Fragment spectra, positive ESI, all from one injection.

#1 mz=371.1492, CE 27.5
20-100%:
240.079 [C15H12O3+•], 255.102 [C16H15O3+ (loss of C5H8O3)], 283.097 [C17H15O4+ (loss of C4H8O2)]
0-20%:
135.044 [C8H7O2+], 151.076 [C9H11O2+], 195.081 [C14H11O+ (loss of C7H12O5)], 237.091 [C16H13O2+ (loss of C5H10O4)], 268.073 [C16H12O4+•], 353.138 [C21H21O5+ (loss of H2O)], 371.149 [C21H23O6+ precursor]
Annotation: Ion formula C21H23O6+; adduct and structure open. Confidence 0.99.

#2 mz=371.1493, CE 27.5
20-100%:
109.065 [C7H9O+], 167.070 [C9H11O3+]
0-20%:
85.029 [C4H5O2+], 137.060 [C8H9O2+], 187.076 [C12H11O2+ (loss of C9H12O4)], 209.154, 217.086 [C13H13O3+ (loss of C8H10O3)], 300.100 [C17H16O5+•], 341.139 [C20H21O5+ (loss of CH2O)], 353.138 [C21H21O5+ (loss of H2O)]
Annotation: Ion formula C21H23O6+; adduct and structure open. Confidence 0.98.

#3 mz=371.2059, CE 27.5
20-100%:
85.029 [C4H5O2+], 93.071 [C7H9+], 95.086 [C7H11+], 105.070 [C8H9+], 107.086 [C8H11+], 131.086 [C10H11+], 133.101 [C10H13+], 163.148 [C12H19+], 173.133 [C13H17+ (loss of C6H14O7)], 191.143 [C13H19O+ (loss of C6H12O6)]
Annotation: Ion formula C19H31O7+; adduct and structure open. Likely class: Prenol lipids. Confidence 1.00.

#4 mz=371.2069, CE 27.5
20-100%:
81.071 [C6H9+], 83.086 [C6H11+], 107.086 [C8H11+], 109.065 [C7H9O+], 133.102 [C10H13+], 149.133 [C11H17+], 167.143 [C11H19O+], 173.133 [C13H17+ (loss of C6H14O7)], 191.143 [C13H19O+ (loss of C6H12O6)], 209.154 [C13H21O2+ (loss of C6H10O5)]
Annotation: Ion formula C19H31O7+; adduct and structure open. Confidence 1.00.

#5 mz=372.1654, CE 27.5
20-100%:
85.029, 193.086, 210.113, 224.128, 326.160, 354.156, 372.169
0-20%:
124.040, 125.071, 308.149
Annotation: No annotation.

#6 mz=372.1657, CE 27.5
20-100%:
179.070 [C10H11O3+ (loss of C7H15NO5)], 210.113 [C11H16NO3+ (loss of C6H10O5)], 372.165 [C17H26NO8+ precursor]
0-20%:
69.034 [C4H5O+], 84.081 [C5H10N+], 85.029 [C4H5O2+], 123.044 [C7H7O2+], 151.075 [C9H11O2+], 161.060 [C10H9O2+], 192.102 [C11H14NO2+ (loss of C6H12O6)]
Annotation: Ion formula C17H26NO8+; adduct and structure open. Likely class: Organooxygen compounds. Confidence 0.99.

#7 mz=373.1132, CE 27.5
20-100%:
85.029 [C4H5O2+], 125.060 [C7H9O2+]
0-20%:
107.050 [C7H7O+], 121.065 [C8H9O+], 127.039 [C6H7O3+], 133.101 [C10H13+], 145.050 [C6H9O4+], 149.060 [C9H9O2+], 167.070 [C9H11O3+], 175.148
Annotation: Likely formula C16H20O10 ([M+H]+, ion C16H21O10+). Likely class: Organooxygen compounds. Confidence 0.98.
Possible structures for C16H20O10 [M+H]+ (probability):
- Cc1cc(O)cc(OC2OC(COC(=O)CC(=O)O)C(O)C(O)C2O)c1 (in silico), p=15%
- other, p=85%

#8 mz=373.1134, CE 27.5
20-100%:
125.060 [C7H9O2+], 149.060 [C9H9O2+]
0-20%:
85.029 [C4H5O2+], 87.008 [C3H3O3+], 97.029 [C5H5O2+], 107.050 [C7H7O+], 121.065 [C8H9O+], 127.039 [C6H7O3+], 167.071 [C9H11O3+], 191.070 [C11H11O3+ (loss of C5H10O7)]
Annotation: Likely formula C16H20O10 ([M+H]+, ion C16H21O10+). Likely class: Organooxygen compounds. Confidence 0.99.
Possible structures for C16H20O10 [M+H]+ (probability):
- Cc1cc(O)cc(OC2OC(COC(=O)CC(=O)O)C(O)C(O)C2O)c1 (in silico), p=15%
- other, p=85%

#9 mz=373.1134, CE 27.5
20-100%:
181.050 [C9H9O4+ (loss of C7H12O6)]
0-20%:
140.047
Annotation: Likely formula C16H20O10 ([M+H]+, ion C16H21O10+). Likely class: Organooxygen compounds. Confidence 0.98.
Possible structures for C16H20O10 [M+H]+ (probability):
- COc1cc(C(=O)OC2(C(=O)O)CC(O)C(O)C(O)C2)cc(OC)c1O, p=10%
- COc1cc(C(=O)OC2CC(O)(C(=O)O)CC(O)C2O)cc(OC)c1O (in silico), p=5%
- other, p=85%

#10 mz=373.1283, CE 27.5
20-100%:
135.044 [C8H7O2+], 137.060 [C8H9O2+], 149.024 [C8H5O3+], 201.055 [C12H9O3+ (loss of C8H12O4)]
0-20%:
81.034 [C5H5O+], 151.039 [C8H7O3+], 157.065 [C11H9O+], 203.070 [C12H11O3+ (loss of C8H10O4)], 325.107 [C19H17O5+ (loss of CH4O2)], 355.118 [C20H19O6+ (loss of H2O)]
Annotation: Likely formula C20H20O7 ([M+H]+, ion C20H21O7+). Likely class: Furanoid lignans. Confidence 0.98.

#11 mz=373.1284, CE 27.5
20-100%:
81.034 [C5H5O+], 135.044 [C8H7O2+], 137.060 [C8H9O2+], 149.024 [C8H5O3+], 201.055 [C12H9O3+ (loss of C8H12O4)], 203.070 [C12H11O3+ (loss of C8H10O4)]
0-20%:
151.039 [C8H7O3+], 157.065 [C11H9O+], 325.107 [C19H17O5+ (loss of CH4O2)], 355.118 [C20H19O6+ (loss of H2O)]
Annotation: Ion formula C20H21O7+; adduct and structure open. Likely class: Furanoid lignans. Confidence 0.99.

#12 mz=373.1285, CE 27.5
20-100%:
135.044 [C8H7O2+], 137.060 [C8H9O2+], 149.024 [C8H5O3+]
0-20%:
81.034 [C5H5O+], 151.039 [C8H7O3+], 157.065 [C11H9O+], 201.055 [C12H9O3+ (loss of C8H12O4)], 203.071 [C12H11O3+ (loss of C8H10O4)], 325.107 [C19H17O5+ (loss of CH4O2)], 355.118 [C20H19O6+ (loss of H2O)]
Annotation: Likely formula C20H20O7 ([M+H]+, ion C20H21O7+). Likely class: Furanoid lignans. Confidence 0.98.

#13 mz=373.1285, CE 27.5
20-100%:
135.044 [C8H7O2+], 137.060 [C8H9O2+], 151.039 [C8H7O3+]
0-20%:
149.024 [C8H5O3+], 157.065 [C11H9O+], 201.055 [C12H9O3+ (loss of C8H12O4)], 203.070 [C12H11O3+ (loss of C8H10O4)], 325.107 [C19H17O5+ (loss of CH4O2)], 337.108 [C20H17O5+ (loss of 2 H2O)], 355.118 [C20H19O6+ (loss of H2O)]
Annotation: Ion formula C20H21O7+; adduct and structure open. Likely class: Furanoid lignans. Confidence 1.00.

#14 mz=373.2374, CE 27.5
20-100%:
79.055 [C6H7+], 105.070 [C8H9+], 107.086 [C8H11+], 119.086 [C9H11+], 131.086 [C10H11+], 145.101 [C11H13+], 173.096 [C12H13O+], 191.107 [C12H15O2+ (loss of C11H18O2)], 337.216 [C23H29O2+ (loss of 2 H2O)], 355.227 [C23H31O3+ (loss of H2O)]
Annotation: Ion formula C23H33O4+; adduct and structure open. Confidence 1.00.

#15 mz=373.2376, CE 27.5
20-100%:
79.055 [C6H7+], 81.071 [C6H9+], 93.071 [C7H9+], 105.070 [C8H9+], 107.086 [C8H11+], 125.060 [C7H9O2+], 153.055 [C8H9O3+], 337.216 [C23H29O2+ (loss of 2 H2O)], 355.227 [C23H31O3+ (loss of H2O)], 373.237 [C23H33O4+ precursor]
Annotation: Ion formula C23H33O4+; adduct and structure open. Confidence 1.00.

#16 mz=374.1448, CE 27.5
20-100%:
106.029 [C6H4NO+], 124.040 [C6H6NO2+], 250.071, 268.082 [C12H14NO6+ (loss of C4H10O3)]
0-20%:
78.035 [C5H4N+], 81.034 [C5H5O+], 85.029 [C4H5O2+], 86.097 [C5H12N+], 127.039 [C6H7O3+], 163.039 [C9H7O3+]
Annotation: Ion formula C16H24NO9+; adduct and structure open. Confidence 0.99.

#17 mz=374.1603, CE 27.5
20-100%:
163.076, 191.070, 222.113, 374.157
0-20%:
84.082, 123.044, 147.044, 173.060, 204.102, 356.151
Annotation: Not annotated.

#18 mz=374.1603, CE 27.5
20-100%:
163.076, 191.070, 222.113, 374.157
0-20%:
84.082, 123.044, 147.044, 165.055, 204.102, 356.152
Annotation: No annotation.

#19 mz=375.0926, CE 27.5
20-100%:
127.039 [C6H7O3+]
0-20%:
85.029 [C4H5O2+]
Annotation: Likely formula C15H18O11 ([M+H]+, ion C15H19O11+). Confidence 0.99.
Possible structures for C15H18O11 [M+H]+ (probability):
- Cc1occc(=O)c1OC1OC(COC(=O)CC(=O)O)C(O)C(O)C1O (in silico), p=20%
- other, p=80%

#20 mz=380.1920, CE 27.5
20-100%:
95.086 [C7H11+], 137.096 [C9H13O+], 155.107 [C9H15O2+], 165.091 [C10H13O2+], 183.102 [C10H15O3+ (loss of C6H15NO6)], 201.113 [C10H17O4+ (loss of C6H13NO5)]
0-20%:
69.034 [C4H5O+], 86.097, 109.102 [C8H13+], 139.076 [C8H11O2+]
Annotation: Ion formula C16H30NO9+; adduct and structure open. Confidence 1.00.

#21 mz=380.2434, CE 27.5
20-100%:
85.066 [C5H9O+], 91.055 [C7H7+], 93.071 [C7H9+], 105.070 [C8H9+], 107.086 [C8H11+], 133.065 [C9H9O+], 135.117 [C10H15+], 161.060 [C10H9O2+], 193.086 [C11H13O3+ (loss of C10H21NO2)]
0-20%:
167.071 [C9H11O3+]
Annotation: Likely formula C21H30O5 ([M+NH4]+, ion C21H34NO5+). Confidence 0.95.

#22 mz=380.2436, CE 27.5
20-100%:
93.071 [C7H9+], 105.071 [C8H9+], 107.086 [C8H11+], 133.065 [C9H9O+], 135.117 [C10H15+], 161.060 [C10H9O2+], 193.086 [C11H13O3+ (loss of C10H21NO2)]
0-20%:
79.055 [C6H7+], 91.055 [C7H7+], 115.055 [C9H7+]
Annotation: Likely formula C21H30O5 ([M+NH4]+, ion C21H34NO5+). Confidence 0.97.

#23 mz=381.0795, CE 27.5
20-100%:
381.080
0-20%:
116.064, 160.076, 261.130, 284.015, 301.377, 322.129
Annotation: Unassigned.

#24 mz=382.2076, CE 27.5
20-100%:
69.071 [C5H9+], 97.102 [C7H13+], 139.112 [C9H15O+], 157.123 [C9H17O2+], 203.128 [C10H19O4+ (loss of C6H13NO5)]
0-20%:
81.071 [C6H9+], 85.029 [C4H5O2+], 111.117 [C8H15+], 185.117 [C10H17O3+ (loss of C6H15NO6)], 377.019
Annotation: Likely formula C16H28O9 ([M+NH4]+, ion C16H32NO9+). Confidence 0.95.

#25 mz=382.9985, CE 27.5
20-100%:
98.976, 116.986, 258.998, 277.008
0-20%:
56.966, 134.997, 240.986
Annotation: Unknown.

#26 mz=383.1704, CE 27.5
20-100%:
69.034 [C4H5O+], 71.050 [C4H7O+], 81.034 [C5H5O+], 81.071 [C6H9+], 93.071 [C7H9+], 105.070 [C8H9+], 107.086 [C8H11+], 119.086 [C9H11+], 127.076 [C7H11O2+], 173.096 [C12H13O+]
Annotation: Ion formula C19H27O8+; adduct and structure open. Confidence 0.93.

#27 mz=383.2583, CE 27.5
20-100%:
91.055 [C7H7+], 93.071 [C7H9+], 105.070 [C8H9+], 107.086 [C8H11+], 119.086 [C9H11+], 121.102 [C9H13+], 145.101 [C11H13+], 151.076, 221.154, 383.259 [C25H35O3+ precursor]
Annotation: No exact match. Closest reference: 5-[2-(furan-3-yl)ethyl]-8-hydroxy-5,6,8a-trimethyl-3,4,4a,6,7,8-hexahydronaphthalene-1-carboxylic acid, CC1CC(O)C2(C)C(C(=O)O)=CCCC2C1(C)CCc1ccoc1 ([M+H-H2O]+ 315.1955), shifted by +68.0626 (+C5H8). Ion formula C25H35O3+. The scaffold is a hypothesis.

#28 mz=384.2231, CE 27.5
20-100%:
55.055 [C4H7+], 169.123 [C10H17O2+]
0-20%:
71.050 [C4H7O+], 81.071 [C6H9+], 83.050 [C5H7O+], 85.029 [C4H5O2+], 97.066 [C6H9O+], 107.086 [C8H11+], 109.102 [C8H13+], 151.112 [C10H15O+]
Annotation: Likely formula C16H30O9 ([M+NH4]+, ion C16H34NO9+). Confidence 0.98.

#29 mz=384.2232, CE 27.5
20-100%:
81.071 [C6H9+], 151.112 [C10H15O+], 169.122 [C10H17O2+], 187.133 [C10H19O3+ (loss of C6H15NO6)]
0-20%:
71.050 [C4H7O+], 85.029 [C4H5O2+], 109.102 [C8H13+], 119.071 [C5H11O3+], 123.117 [C9H15+], 205.144 [C10H21O4+ (loss of C6H13NO5)]
Annotation: Likely formula C16H30O9 ([M+NH4]+, ion C16H34NO9+). Confidence 0.98.

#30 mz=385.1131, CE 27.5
20-100%:
105.070 [C8H9+], 133.065 [C9H9O+], 161.060 [C10H9O2+], 167.071 [C9H11O3+], 193.086 [C11H13O3+ (loss of C6H8O7)], 251.092 [C13H15O5+ (loss of C4H6O5)]
0-20%:
115.055 [C9H7+], 151.039 [C8H7O3+], 253.076, 261.076 [C14H13O5+ (loss of C3H8O5)]
Annotation: Likely formula C17H20O10 ([M+H]+, ion C17H21O10+). Confidence 0.93.

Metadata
Source given for the study: Zanthoxylum armatum
Acquired on: Q Exactive
Title: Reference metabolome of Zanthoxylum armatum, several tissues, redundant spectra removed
